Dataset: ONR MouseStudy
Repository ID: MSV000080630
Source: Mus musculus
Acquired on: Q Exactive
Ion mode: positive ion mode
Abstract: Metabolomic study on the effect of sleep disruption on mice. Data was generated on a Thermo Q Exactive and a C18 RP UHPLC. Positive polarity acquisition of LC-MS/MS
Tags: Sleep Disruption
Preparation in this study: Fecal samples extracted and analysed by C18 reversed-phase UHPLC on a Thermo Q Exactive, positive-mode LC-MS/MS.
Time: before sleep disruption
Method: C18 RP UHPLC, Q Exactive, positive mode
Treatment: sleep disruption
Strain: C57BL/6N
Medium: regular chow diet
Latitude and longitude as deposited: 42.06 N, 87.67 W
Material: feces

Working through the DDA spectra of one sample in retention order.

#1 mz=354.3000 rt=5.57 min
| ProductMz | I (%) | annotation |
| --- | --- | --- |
| 277.216 | 100.0 | C18H29O2+ (loss of C3H11NO) |
| 308.899 | 46.2 |  |
| 203.128 | 24.4 |  |
| 109.101 | 23.3 | C8H13+ |
| 81.070 | 22.5 | C6H9+ |
| 278.219 | 22.5 |  |
| 309.244 | 22.2 | C19H33O3+ (loss of C2H7N) |
| 95.085 | 21.0 | C7H11+ |
| 103.075 | 20.8 | C5H11O2+ |
| 100.075 | 20.0 | C5H10NO+ |
| 67.055 | 19.7 | C5H7+ |
| 107.085 | 14.6 | C8H11+ |
| 69.070 | 13.9 | C5H9+ |
| 93.070 | 13.0 | C7H9+ |
| 151.112 | 11.9 | C10H15O+ |
| 57.070 | 11.8 | C4H9+ |
| 121.101 | 11.6 |  |
| 97.101 | 11.5 | C7H13+ |
| 83.086 | 11.1 | C6H11+ |
| 161.132 | 10.9 | C12H17+ |
| 125.096 | 10.7 | C8H13O+ |
| 117.102 | 10.5 |  |
| 149.133 | 10.5 | C11H17+ |
| 331.916 | 10.5 |  |
| 99.091 | 8.9 |  |
| 105.070 | 6.3 | C8H9+ |
| 282.278 | 6.3 | C18H36NO+ (loss of C3H4O2) |
| 79.055 | 6.1 | C6H7+ |
The ion is C21H40NO3+.

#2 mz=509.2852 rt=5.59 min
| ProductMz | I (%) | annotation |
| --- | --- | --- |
| 509.284 | 100.0 | C29H42NaO6+ precursor |
| 89.060 | 33.4 |  |
| 81.070 | 29.9 | C6H9+ |
| 71.086 | 24.5 | C5H11+ |
| 133.086 | 19.3 |  |
| 95.086 | 19.2 | C7H11+ |
| 121.101 | 18.7 |  |
| 104.107 | 16.9 |  |
| 73.029 | 16.2 | C3H5O2+ |
| 67.055 | 16.1 | C5H7+ |
| 109.101 | 15.3 | C8H13+ |
| 69.070 | 14.1 | C5H9+ |
| 57.070 | 14.0 | C4H9+ |
| 165.091 | 14.0 | C10H13O2+ |
| 93.070 | 13.7 | C7H9+ |
| 107.085 | 13.1 | C8H11+ |
| 131.085 | 12.7 | C10H11+ |
| 119.086 | 12.6 | C9H11+ |
| 135.117 | 11.9 | C10H15+ |
| 385.295 | 11.6 |  |
| 101.059 | 7.1 | C5H9O2+ |
| 97.101 | 7.0 | C7H13+ |
| 83.086 | 6.8 | C6H11+ |
| 163.148 | 6.3 | C12H19+ |
| 283.174 | 6.1 |  |
| 133.101 | 6.0 | C10H13+ |
| 145.101 | 5.5 | C11H13+ |
| 129.054 | 5.4 | C6H9O3+ |
The ion is C29H42NaO6+. Class: Prenol lipids. Another ion of the same compound would help confirm this.

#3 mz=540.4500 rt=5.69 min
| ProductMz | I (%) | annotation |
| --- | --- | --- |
| 89.060 | 100.0 |  |
| 133.086 | 51.7 |  |
| 71.086 | 36.6 | C5H11+ |
| 57.070 | 29.8 | C4H9+ |
| 177.113 | 20.8 |  |
| 85.101 | 19.7 | C6H13+ |
| 101.060 | 18.1 | C5H9O2+ |
| 73.029 | 14.5 | C3H5O2+ |
| 81.070 | 13.9 | C6H9+ |
| 327.201 | 12.9 | C14H31O8+ |
| 95.086 | 12.7 | C7H11+ |
| 109.101 | 11.3 | C8H13+ |
| 121.101 | 5.9 |  |
| 135.116 | 5.8 | C10H15+ |
| 59.050 | 5.7 | C3H7O+ |
| 97.101 | 5.6 | C7H13+ |
| 83.086 | 5.5 | C6H11+ |
| 99.080 | 4.6 | C6H11O+ |
| 149.132 | 4.2 | C11H17+ |
| 69.070 | 4.2 | C5H9+ |
| 119.086 | 4.1 | C9H11+ |
| 67.054 | 4.1 | C5H7+ |
| 87.044 | 4.0 | C4H7O2+ |
| 90.063 | 3.8 |  |
| 215.179 | 3.8 |  |
| 283.279 | 3.5 |  |
| 505.389 | 3.5 |  |
| 113.132 | 3.4 |  |
Likely formula C28H58O8 ([M+NH4]+, ion C28H62NO8+).
Possible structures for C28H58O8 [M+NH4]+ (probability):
  CCCCCCCCCCCCCCOCCOCCOCCOCCOCCOCCOCCO, p=0.53
  other, p=0.47

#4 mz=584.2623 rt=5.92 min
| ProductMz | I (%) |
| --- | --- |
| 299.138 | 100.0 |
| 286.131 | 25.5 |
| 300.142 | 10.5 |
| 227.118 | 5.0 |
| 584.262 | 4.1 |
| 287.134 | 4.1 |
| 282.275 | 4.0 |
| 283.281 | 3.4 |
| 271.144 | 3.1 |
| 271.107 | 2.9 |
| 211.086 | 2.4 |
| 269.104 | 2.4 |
No confident match or formula.

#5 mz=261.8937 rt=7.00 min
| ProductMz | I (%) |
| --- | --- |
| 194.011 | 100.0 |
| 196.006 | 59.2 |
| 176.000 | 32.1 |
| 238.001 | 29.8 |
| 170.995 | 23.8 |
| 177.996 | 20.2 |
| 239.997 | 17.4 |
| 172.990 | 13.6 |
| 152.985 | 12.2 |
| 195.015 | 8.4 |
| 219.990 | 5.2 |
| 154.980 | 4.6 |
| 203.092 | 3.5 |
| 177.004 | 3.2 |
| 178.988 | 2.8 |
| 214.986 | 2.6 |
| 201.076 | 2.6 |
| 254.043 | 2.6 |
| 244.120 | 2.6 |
Unassigned.
